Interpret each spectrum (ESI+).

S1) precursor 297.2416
{81.070, 48} "C6H9+"|{93.070, 21} "C7H9+"|{95.086, 59} "C7H11+"|{107.086, 21} "C8H11+"|{109.101, 36} "C8H13+"|{121.101, 24} "C9H13+"|{135.117, 23} "C10H15+"|{261.221, 26} "C18H29O+ (2 H2O lost)"|{279.231, 100} "C18H31O2+ (H2O lost)"|{297.241, 29} "precursor"
Assignment: Ion formula C18H33O3+; adduct and structure open. (p = 1.00). Retention time: 293 s.

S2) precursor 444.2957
{125.060, 17} "C7H9O2+"|{143.070, 38} "C7H11O3+"|{151.112, 56} "C10H15O+"|{155.107, 24} "C9H15O2+"|{181.122, 17} "C11H17O2+"|{193.122, 18} "C12H17O2+"|{199.133, 100} "C11H19O3+"|{211.133, 16} "C12H19O3+"|{213.149, 20}|{229.144, 34} "C12H21O4+"
Assignment: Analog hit: 2-[5-[2-[2-[5-(2-oxopropyl)oxolan-2-yl]propanoyloxy]butyl]oxolan-2-yl]propanoic acid | CCC(CC1CCC(C(C)C(=O)O)O1)OC(=O)C(C)C1CCC(CC(C)=O)O1 | [M+NH4]+ | delta +28.0313 | +C2H4. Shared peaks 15, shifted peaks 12. Ion C23H42NO7+, neutral C23H38O7. Treat the relationship as a lead only. Retention time: 294 s.

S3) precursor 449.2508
{221.115, 2}|{237.110, 16} "C11H18NaO4+"|{251.125, 56} "C12H20NaO4+"|{449.251, 100} "precursor"
Assignment: Likely formula C23H38O7 ([M+Na]+, ion C23H38NaO7+). This ion alone may not settle the call. (p = 0.93). Retention time: 294 s.

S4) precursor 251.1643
{81.070, 6} "C6H9+"|{93.070, 4} "C7H9+"|{95.086, 8} "C7H11+"|{107.085, 5} "C8H11+"|{109.101, 4} "C8H13+"|{121.101, 4} "C9H13+"|{139.039, 9} "C7H7O3+"|{195.102, 70} "C11H15O3+ (C4H8 lost)"|{233.190, 4}|{251.164, 100} "precursor"
Assignment: Precursor ion composition C15H23O3+; no structure assigned. Retention time: 295 s.

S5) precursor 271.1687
{81.070, 20} "C6H9+"|{95.086, 39} "C7H11+"|{97.101, 15} "C7H13+"|{109.101, 35} "C8H13+"|{123.117, 14} "C9H15+"|{211.112, 15} "C15H15O+ (C3H8O lost)"|{225.185, 13}|{253.159, 24} "C18H21O+ (H2O lost)"|{253.195, 17}|{271.169, 100} "precursor"
Assignment: Ion formula C18H23O2+; adduct and structure open. (p = 1.00). Retention time: 295 s.

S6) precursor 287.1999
{85.065, 3} "C5H9O+"|{131.085, 3} "C10H11+"|{171.080, 37} "C12H11O+"|{187.112, 3} "C13H15O+"|{209.133, 2} "C16H17+ (C3H10O2 lost)"|{213.127, 61} "C15H17O+ (C4H10O lost)"|{226.135, 5}|{227.143, 52} "C16H19O+ (C3H8O lost)"|{269.190, 27} "C19H25O+ (H2O lost)"|{287.200, 100} "precursor"
Assignment: Ion formula C19H27O2+; adduct and structure open. Likely class: Prenol lipids. (p = 1.00). Retention time: 297 s.

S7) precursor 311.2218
{95.086, 57} "C7H11+"|{109.101, 26} "C8H13+"|{133.101, 20} "C10H13+"|{137.096, 23} "C9H13O+"|{149.024, 29}|{150.027, 23}|{151.112, 22} "C10H15O+"|{155.107, 72} "C9H15O2+"|{275.201, 23} "C18H27O2+ (2 H2O lost)"|{293.211, 100} "C18H29O3+ (H2O lost)"
Assignment: Ion formula C18H31O4+; adduct and structure open. (p = 1.00). Retention time: 298 s.

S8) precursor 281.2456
{81.070, 80} "C6H9+"|{83.086, 100} "C6H11+"|{95.086, 89} "C7H11+"|{97.101, 96} "C7H13+"|{109.101, 63} "C8H13+"|{111.117, 42} "C8H15+"|{133.101, 45} "C10H13+"|{147.117, 40} "C11H15+"|{245.226, 48} "C18H29+ (2 H2O lost)"|{263.236, 38} "C18H31O+ (H2O lost)"
Assignment: Ion formula C18H33O2+; adduct and structure open. Likely class: Fatty Acyls. (p = 1.00). Retention time: 300 s.

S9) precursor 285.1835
{85.065, 100} "C5H9O+"|{197.096, 7} "C14H13O+ (C5H12O lost)"|{197.133, 7} "C15H17+ (C4H8O2 lost)"|{207.117, 7} "C16H15+ (C3H10O2 lost)"|{224.120, 9}|{225.128, 75} "C16H17O+ (C3H8O lost)"|{225.185, 7}|{267.174, 57} "C19H23O+ (H2O lost)"|{267.197, 11}|{285.185, 11} "precursor"
Assignment: Best ion formula, uncertain: C19H25O2+. (p = 0.79). Retention time: 300 s.

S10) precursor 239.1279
{83.086, 7} "C6H11+"|{95.086, 7} "C7H11+"|{133.101, 4} "C10H13+"|{137.060, 18}|{151.112, 5}|{165.055, 15}|{193.122, 94} "C12H17O2+ (CH2O2 lost)"|{203.180, 5}|{221.118, 100} "C13H17O3+ (H2O lost)"|{239.128, 16} "precursor"
Assignment: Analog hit: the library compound | CC(C(=O)O)=C1CCC2(C)CCC(O)C(C)C2C1=O | [M+H]+ | delta -28.0313 | -C2H4. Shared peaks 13, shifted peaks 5. So [M+H]+ of C13H18O4. The scaffold is a hypothesis. Retention time: 300 s.

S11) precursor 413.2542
{95.086, 28} "C7H11+"|{97.065, 18} "C6H9O+"|{123.081, 24} "C8H11O+"|{125.096, 19} "C8H13O+"|{143.070, 10} "C7H11O3+"|{153.091, 15}|{179.107, 26} "C11H15O2+"|{197.117, 100} "C11H17O3+"|{199.133, 26} "C11H19O3+"|{215.128, 24} "C11H19O4+"
Assignment: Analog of 2-[5-[2-[2-[5-(2-oxopropyl)oxolan-2-yl]propanoyloxy]butyl]oxolan-2-yl]propanoic acid (CCC(CC1CCC(C(C)C(=O)O)O1)OC(=O)C(C)C1CCC(CC(C)=O)O1); mass difference +14.0157, +CH2. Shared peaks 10, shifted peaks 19. Ion C22H37O7+, neutral C22H36O7. Most simply one more CH2 (methylated form or homolog), position undetermined. The formula is firmer than the structure. Retention time: 300 s.

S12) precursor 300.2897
{81.070, 2} "C6H9+"|{83.086, 2} "C6H11+"|{85.101, 2} "C6H13+"|{95.086, 2} "C7H11+"|{97.101, 1} "C7H13+"|{104.071, 19} "C4H10NO2+"|{252.269, 2} "C17H34N+ (CH4O2 lost)"|{264.269, 2} "C18H34N+ (2 H2O lost)"|{282.279, 16} "C18H36NO+ (H2O lost)"|{300.290, 100} "precursor"
Assignment: Likely formula C18H37NO2 ([M+H]+, ion C18H38NO2+). (p = 0.74). Retention time: 301 s.

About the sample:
Organism or sample type: Amycolatopsis
Acquired on: Q-Exactive
Preparation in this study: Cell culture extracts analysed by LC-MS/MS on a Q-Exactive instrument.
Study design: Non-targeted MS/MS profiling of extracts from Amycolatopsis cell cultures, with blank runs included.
Sample metadata: material: cell culture extract; method: Q-Exactive LC-MS/MS
Study: Amycolatopsis Extracts
Tags: Amycolatopsis, LC-MS/MS, extracts
Accession: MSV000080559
